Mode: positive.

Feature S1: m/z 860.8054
535.5065	0.020
537.5238	0.063 C35H69O3+
561.5247	0.872 C37H69O3+
563.5402	0.678 C37H71O3+
575.5038	0.168 C37H67O4+
577.5187	0.074 C37H69O4+
587.5408	0.577 C39H71O3+
589.5561	0.450 C39H73O3+
601.5197	0.123
603.5338	0.038 C39H71O4+
843.7803	0.323 C55H103O5+
860.7975	1.000 C55H106NO5+ precursor
-> Best formula C55H102O5 as [M+NH4]+; not identified further. RT 644 s.

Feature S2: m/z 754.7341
481.4599	1.000 C31H61O3+
495.4423	0.115
509.4897	0.641 C33H65O3+
523.4846	0.036
537.5227	0.161 C35H69O3+
551.5068	0.130
737.6957	0.156
754.7262	0.450 C47H96NO5+ precursor
-> Ion formula probably C47H96NO5+. RT 626 s.

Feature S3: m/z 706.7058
230.2480	0.029
450.4673	0.985 C30H60NO+
468.4790	0.139 C30H62NO2+
689.7160	0.030
706.7079	1.000 C46H92NO3+ precursor
-> Composition C46H92NO3+; not identified further. Confidence 0.95. RT 595 s.

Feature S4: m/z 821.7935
537.5223	0.251 C35H69O3+
549.4816	0.068
550.4980	0.048
551.5040	0.119 C35H67O4+
565.5536	1.000 C37H73O3+
579.5280	0.056
-> Ion formula probably C53H105O5+. RT 669 s.

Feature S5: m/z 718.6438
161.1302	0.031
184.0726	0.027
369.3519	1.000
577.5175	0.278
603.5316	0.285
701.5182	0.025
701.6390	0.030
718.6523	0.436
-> Unassigned. RT 651 s.

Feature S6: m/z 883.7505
59.0622	0.024
536.4769	0.013
537.4812	0.016
612.5284	0.008
623.5036	0.015 C41H67O4+
624.4822	0.006 C39H64N2O4+•
629.4939	0.009
798.6727	0.038
823.6754	0.044 C53H91O6+
825.6823	0.023 C52H91NO6+•
866.7393	0.009
866.8239	0.005
874.7136	0.009
880.9431	0.009
883.7497	1.000 C55H99N2O6+ precursor
-> Composition C55H99N2O6+; not identified further. This ion alone may not settle the call. Confidence 0.95. RT 592 s.

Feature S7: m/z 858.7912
269.2241	0.030
287.2372	0.067 C20H31O+
313.2733	0.023
537.5235	1.000 C35H69O3+
538.5250	0.027
577.5182	0.031
585.5238	0.290 C39H69O3+
599.5045	0.112
601.5189	0.116 C39H69O4+
602.5152	0.035
841.7645	0.203 C55H101O5+
-> Ion formula probably C55H104NO5+. RT 642 s.

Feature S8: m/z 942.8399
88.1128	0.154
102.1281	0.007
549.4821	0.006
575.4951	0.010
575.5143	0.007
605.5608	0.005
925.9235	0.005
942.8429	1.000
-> No annotation. RT 609 s.

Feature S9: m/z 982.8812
313.2677	0.005
341.2950	0.010
343.2980	0.011 C24H39O+
599.5059	0.009 C39H67O4+
605.5472	0.054 C39H73O4+
607.5627	0.019 C39H75O4+
625.5143	0.010
627.5374	0.011 C41H71O4+
633.5787	0.029 C41H77O4+
635.6002	0.016
653.5473	0.022 C43H73O4+
655.5621	0.013 C43H75O4+
661.6122	0.050 C43H81O4+
681.5776	0.128 C45H77O4+
683.5944	0.088 C45H79O4+
709.6099	0.033 C47H81O4+
965.8514	0.116 C63H113O6+
982.8785	1.000 C63H116NO6+ precursor
-> Level 3: TG 60:5 | C63H112O6 | [M+NH4]+. RT 658 s.

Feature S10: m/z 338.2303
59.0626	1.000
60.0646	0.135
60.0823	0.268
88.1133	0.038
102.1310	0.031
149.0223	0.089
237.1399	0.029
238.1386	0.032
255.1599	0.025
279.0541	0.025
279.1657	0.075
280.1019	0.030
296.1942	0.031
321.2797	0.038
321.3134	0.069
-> Not annotated. RT 674 s.

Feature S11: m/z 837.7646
59.0634	0.034
537.5176	0.099
538.5233	0.247
549.4877	0.946 C35H65O4+
550.4908	0.064
551.5021	0.085 C35H67O4+
563.5344	0.101
564.5380	1.000 C36H70NO3+
565.5433	0.113
566.5540	0.941
567.5587	0.081
578.5227	0.168
592.5684	0.155 C38H74NO3+
820.7793	0.038
-> Composition C51H101N2O6+; not identified further. This ion alone may not settle the call. Confidence 0.95. RT 616 s.

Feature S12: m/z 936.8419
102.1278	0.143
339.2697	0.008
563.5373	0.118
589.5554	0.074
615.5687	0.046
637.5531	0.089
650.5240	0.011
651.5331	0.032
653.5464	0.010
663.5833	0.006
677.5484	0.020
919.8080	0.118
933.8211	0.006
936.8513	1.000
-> Not annotated. RT 645 s.

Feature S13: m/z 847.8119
537.5221	0.042 C35H69O3+
548.4844	0.022
549.4805	0.048
549.5067	0.021
563.5346	0.437
565.5526	0.911 C37H73O3+
575.4907	0.062
576.5132	0.040
577.5168	0.192 C37H69O4+
579.5325	0.045 C37H71O4+
591.5688	1.000 C39H75O3+
593.5897	0.023
605.5450	0.065
843.7734	0.025
-> C55H107O5+; most likely C55H106O5 as [M+H]+. No structure assigned. Confidence 0.97. RT 669 s.

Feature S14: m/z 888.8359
537.5228	0.258
563.5385	0.131 C37H71O3+
565.5538	0.068
587.5378	0.031
589.5546	0.816 C39H73O3+
590.5560	0.020
591.5708	0.117
601.5167	0.029
603.5343	0.122 C39H71O4+
615.5707	0.310
617.5851	0.026
629.5451	0.092
631.5626	0.021
871.8109	0.214 C57H107O5+
888.8299	1.000 C57H110NO5+ precursor
-> C57H106O5, [M+NH4]+: TG O-54:3 or an isomer (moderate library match). RT 660 s.

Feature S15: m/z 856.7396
287.2360	0.023 C20H31O+
313.2736	0.021 C19H37O3+
509.4931	0.037 C33H65O3+
523.4719	0.053 C33H63O4+
535.4727	0.187 C34H63O4+
537.4898	0.112
551.5003	0.025 C35H67O4+
583.4691	0.029 C38H63O4+
583.5327	0.082
585.4904	0.037 C38H65O4+
597.4961	0.101
599.5057	0.019 C39H67O4+
611.5629	0.042
625.5447	0.024 C41H71NO3+•
774.6703	0.037 C49H90O6+•
821.7560	0.084
839.7173	0.072
856.7443	1.000 C54H98NO6+ precursor
-> Composition C54H98NO6+; not identified further. Confidence 0.99. RT 599 s.

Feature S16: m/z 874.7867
237.2220	0.029
265.2530	0.068 C18H33O+
311.2590	0.020
339.2902	0.060 C21H39O3+
549.4883	0.023
573.6713	0.026
575.5019	1.000 C37H67O4+
576.5101	0.052
576.8882	0.027
577.0790	0.061
577.5143	0.260
601.5178	0.336 C39H69O4+
603.5327	0.789 C39H71O4+
839.7491	0.031
857.7585	0.314 C55H101O6+
871.9925	0.048
874.7836	0.567 C55H104NO6+ precursor
-> triacylglycerol; TG 52:3; C55H100O6; [M+NH4]+. RT 621 s.

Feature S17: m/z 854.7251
311.2424	0.018
509.4568	0.211 C32H61O4+
521.4563	0.010 C33H61O4+
535.4720	0.021 C34H63O4+
549.4843	0.020 C35H65O4+
551.5044	0.018 C35H67O4+
563.5411	0.109 C37H71O3+
581.5357	0.027
583.5349	0.014
595.4731	0.052 C39H63O4+
609.4891	0.053 C40H65O4+
623.5121	0.011
655.5660	0.011 C43H75O4+
772.6562	0.011
819.7622	0.052
837.7048	0.053
837.7870	0.032
854.7296	1.000 C54H96NO6+ precursor
-> triacylglycerol; TG 51:6; C54H92O6; [M+NH4]+. RT 589 s.

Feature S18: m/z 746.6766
135.1190	0.028
184.0731	0.105
243.2073	0.031
369.3507	1.000 C27H45+
605.5414	0.306
631.5643	0.042
703.4672	0.078
704.7353	0.036
714.7088	0.028
729.7356	0.058
746.6824	0.659 C51H88NO2+ precursor
-> cholesteryl ester; CE 24:4; C51H84O2; [M+NH4]+. RT 667 s.

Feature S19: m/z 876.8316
563.5402	0.023
577.5211	1.000 C37H69O4+
578.5253	0.026
603.5355	0.514
859.7864	0.057
-> C56H110NO5+; most likely C56H106O5 as [M+NH4]+. No structure assigned. Confidence 0.90. RT 665 s.

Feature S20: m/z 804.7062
413.2665	0.093 C26H37O4+
414.2698	0.092
505.4234	0.029 C32H57O4+
507.4431	0.016 C32H59O4+
519.4402	0.029 C33H59O4+
522.5240	0.084 C34H68NO2+
533.4553	0.379 C34H61O4+
535.4733	0.009
540.5357	0.035 C34H70NO3+
545.4541	0.009
547.4713	0.196 C35H63O4+
559.4726	0.017 C36H63O4+
561.4876	0.054 C36H65O4+
575.5068	0.012
605.5507	0.012
786.7732	0.035
787.6762	0.024 C50H91O6+
804.7072	1.000 C50H94NO6+ precursor
-> Composition C50H94NO6+; not identified further. Confidence 1.00. RT 584 s.

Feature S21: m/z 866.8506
537.5229	0.118
551.5020	0.095
565.5535	0.236 C37H73O3+
567.5538	0.031
577.5169	0.027
579.5341	0.284
593.5863	1.000 C39H77O3+
607.5677	0.039
849.8280	0.126
866.8414	0.673
-> TG O-52:0, C55H108O5, [M+NH4]+ (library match). RT 685 s.

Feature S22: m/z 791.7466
509.4937	0.133 C33H65O3+
523.4747	0.024
535.5071	1.000 C35H67O3+
537.5234	0.741 C35H69O3+
538.5310	0.020
549.4896	0.237 C35H65O4+
551.4985	0.020
563.5369	0.190 C37H71O3+
606.5516	0.093
791.7465	0.436 C51H99O5+ precursor
-> C51H99O5+; most likely C51H98O5 as [M+H]+. No structure assigned. Confidence 0.98. RT 641 s.

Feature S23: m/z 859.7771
313.2726	0.011
509.4929	0.018 C33H65O3+
510.4960	0.028
536.5101	0.015
537.5229	0.011
538.5271	0.017
575.5006	0.012
577.5184	0.397 C37H69O4+
585.5255	0.012
586.5237	0.025
600.5074	0.025
601.5092	0.038
602.5146	0.033
603.5347	0.195 C39H71O4+
614.5632	0.011
841.7678	0.019 C55H101O5+
842.7703	0.041 C55H102O5+•
859.7786	1.000 C55H103O6+ precursor
-> Ion formula probably C55H103O6+. RT 636 s.

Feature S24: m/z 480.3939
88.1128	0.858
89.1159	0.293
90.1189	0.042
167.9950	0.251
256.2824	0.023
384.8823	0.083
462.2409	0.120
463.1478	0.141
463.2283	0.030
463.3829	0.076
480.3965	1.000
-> Not annotated. RT 672 s.

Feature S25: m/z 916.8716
537.5212	0.140 C35H69O3+
549.4841	0.020
563.5391	0.056 C37H71O3+
565.5540	0.029 C37H73O3+
577.5169	0.052 C37H69O4+
589.5492	0.017
591.5726	0.026 C39H75O3+
612.8873	0.057
613.8892	0.028
615.5707	0.019
617.5847	0.357 C41H77O3+
619.5998	0.085 C41H79O3+
643.6000	0.551 C43H79O3+
645.6136	0.091 C43H81O3+
657.5812	0.052
659.5983	0.017
899.8394	0.199 C59H111O5+
916.8593	1.000 C59H114NO5+ precursor
-> C59H114NO5+; most likely C59H110O5 as [M+NH4]+. No structure assigned. Confidence 0.91. RT 672 s.

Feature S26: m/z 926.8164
59.0632	0.006
203.1790	0.016 C15H23+
269.2265	0.017 C20H29+
287.2383	0.029 C20H31O+
313.2581	0.017
339.2924	0.014
341.3046	0.022 C21H41O3+
577.5200	0.009
579.5366	0.108
579.5905	0.023
605.5521	0.245 C39H73O4+
606.5596	0.007
625.5199	0.126 C41H69O4+
627.5354	0.101 C41H71O4+
653.5493	0.058 C43H73O4+
844.7530	0.008
909.7971	0.091
926.8203	1.000 C59H108NO6+ precursor
-> Composition C59H108NO6+; not identified further. Confidence 0.99. RT 639 s.

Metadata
Species: Mus musculus
Sample: genotype: wild type; material: macrophages; method: QTOF positive mode; treatment: adipocyte conditioned medium, palmitate + oleate
Data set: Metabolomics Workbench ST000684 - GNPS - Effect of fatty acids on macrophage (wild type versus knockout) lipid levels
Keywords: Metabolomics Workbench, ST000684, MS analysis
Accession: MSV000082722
